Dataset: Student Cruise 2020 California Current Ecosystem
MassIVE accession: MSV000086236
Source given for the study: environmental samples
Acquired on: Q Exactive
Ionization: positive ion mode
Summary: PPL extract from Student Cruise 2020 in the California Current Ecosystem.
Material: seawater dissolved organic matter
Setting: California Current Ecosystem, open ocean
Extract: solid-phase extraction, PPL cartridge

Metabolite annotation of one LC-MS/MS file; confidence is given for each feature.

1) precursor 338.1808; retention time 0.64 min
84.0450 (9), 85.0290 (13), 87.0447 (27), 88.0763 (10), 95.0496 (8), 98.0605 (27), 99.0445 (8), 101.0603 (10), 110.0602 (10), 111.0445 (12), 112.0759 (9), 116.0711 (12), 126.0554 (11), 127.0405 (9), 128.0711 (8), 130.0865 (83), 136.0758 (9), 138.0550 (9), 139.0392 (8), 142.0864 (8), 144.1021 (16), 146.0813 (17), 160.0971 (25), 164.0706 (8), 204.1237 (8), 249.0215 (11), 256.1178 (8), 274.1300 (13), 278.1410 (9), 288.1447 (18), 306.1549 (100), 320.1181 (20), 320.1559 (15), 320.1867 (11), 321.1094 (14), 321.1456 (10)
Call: C14H28NO8+; most likely C14H27NO8 as [M+H]+. No structure assigned. Likely class: Organooxygen compounds. Estimated probability 0.96.
Peaks: 84.0450 C4H6NO+; 85.0290 C4H5O2+; 87.0447 C4H7O2+; 88.0763 C4H10NO+; 95.0496 C6H7O+; 98.0605 C5H8NO+; 99.0445 C5H7O2+; 101.0603 C5H9O2+; 110.0602 C6H8NO+; 111.0445 C6H7O2+; 112.0759 C6H10NO+; 116.0711 C5H10NO2+; 126.0554 C6H8NO2+; 128.0711 C6H10NO2+; 130.0865 C6H12NO2+; 136.0758 C8H10NO+; 138.0550 C7H8NO2+; 139.0392 C7H7O3+; 142.0864 C7H12NO2+; 144.1021 C7H14NO2+; 146.0813 C6H12NO3+; 160.0971 C7H14NO3+; 164.0706 C9H10NO2+; 204.1237 C9H18NO4+; 274.1300 C12H20NO6+ (C2H8O2 lost); 288.1447 C13H22NO6+ (CH6O2 lost); 306.1549 C13H24NO7+ (CH4O lost)

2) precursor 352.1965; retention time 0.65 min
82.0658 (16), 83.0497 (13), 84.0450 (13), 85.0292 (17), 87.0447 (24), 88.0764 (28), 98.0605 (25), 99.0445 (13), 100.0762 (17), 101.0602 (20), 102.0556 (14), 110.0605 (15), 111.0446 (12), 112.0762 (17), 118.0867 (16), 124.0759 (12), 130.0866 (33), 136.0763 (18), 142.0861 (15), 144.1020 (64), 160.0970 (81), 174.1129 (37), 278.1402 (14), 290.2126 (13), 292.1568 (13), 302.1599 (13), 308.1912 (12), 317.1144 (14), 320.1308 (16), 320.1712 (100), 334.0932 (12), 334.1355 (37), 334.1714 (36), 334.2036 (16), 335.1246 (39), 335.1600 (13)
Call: C15H30NO8+; most likely C15H29NO8 as [M+H]+. No structure assigned. Likely class: Organooxygen compounds. Estimated probability 0.93.
Peaks: 82.0658 C5H8N+; 83.0497 C5H7O+; 84.0450 C4H6NO+; 85.0292 C4H5O2+; 87.0447 C4H7O2+; 88.0764 C4H10NO+; 98.0605 C5H8NO+; 99.0445 C5H7O2+; 100.0762 C5H10NO+; 101.0602 C5H9O2+; 102.0556 C4H8NO2+; 110.0605 C6H8NO+; 111.0446 C6H7O2+; 112.0762 C6H10NO+; 118.0867 C5H12NO2+; 124.0759 C7H10NO+; 130.0866 C6H12NO2+; 136.0763 C8H10NO+; 142.0861 C7H12NO2+; 144.1020 C7H14NO2+; 160.0970 C7H14NO3+; 174.1129 C8H16NO3+; 302.1599 C14H24NO6+ (CH6O2 lost); 320.1712 C14H26NO7+ (CH4O lost)

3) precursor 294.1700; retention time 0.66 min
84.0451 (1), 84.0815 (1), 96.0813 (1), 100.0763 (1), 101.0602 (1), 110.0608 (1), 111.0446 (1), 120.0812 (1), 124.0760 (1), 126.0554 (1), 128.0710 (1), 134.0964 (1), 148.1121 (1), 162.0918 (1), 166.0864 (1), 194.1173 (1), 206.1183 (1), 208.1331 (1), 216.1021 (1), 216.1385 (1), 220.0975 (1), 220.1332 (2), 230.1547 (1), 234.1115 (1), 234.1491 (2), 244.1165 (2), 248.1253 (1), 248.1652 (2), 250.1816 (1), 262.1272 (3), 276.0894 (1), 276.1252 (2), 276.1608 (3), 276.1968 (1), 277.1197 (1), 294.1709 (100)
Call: Composition C16H24NO4+; not identified further. Estimated probability 0.95.
Peaks: 84.0451 C4H6NO+; 84.0815 C5H10N+; 96.0813 C6H10N+; 100.0763 C5H10NO+; 101.0602 C5H9O2+; 110.0608 C6H8NO+; 111.0446 C6H7O2+; 120.0812 C8H10N+; 124.0760 C7H10NO+; 126.0554 C6H8NO2+; 128.0710 C6H10NO2+; 134.0964 C9H12N+; 148.1121 C10H14N+; 162.0918 C10H12NO+; 166.0864 C9H12NO2+; 194.1173 C11H16NO2+; 206.1183 C12H16NO2+ (C4H8O2 lost); 208.1331 C12H18NO2+ (C4H6O2 lost); 216.1021 C13H14NO2+ (C3H10O2 lost); 216.1385 C14H18NO+ (C2H6O3 lost); 220.0975 C12H14NO3+ (C4H10O lost); 220.1332 C13H18NO2+ (C3H6O2 lost); 230.1547 C15H20NO+ (CH2O2 + H2O lost); 234.1491 C14H20NO2+ (C2H4O2 lost); 248.1652 C15H22NO2+ (CH2O2 lost); 250.1816 C15H24NO2+ (CO2 lost); 276.1608 C16H22NO3+ (H2O lost); 294.1709 precursor
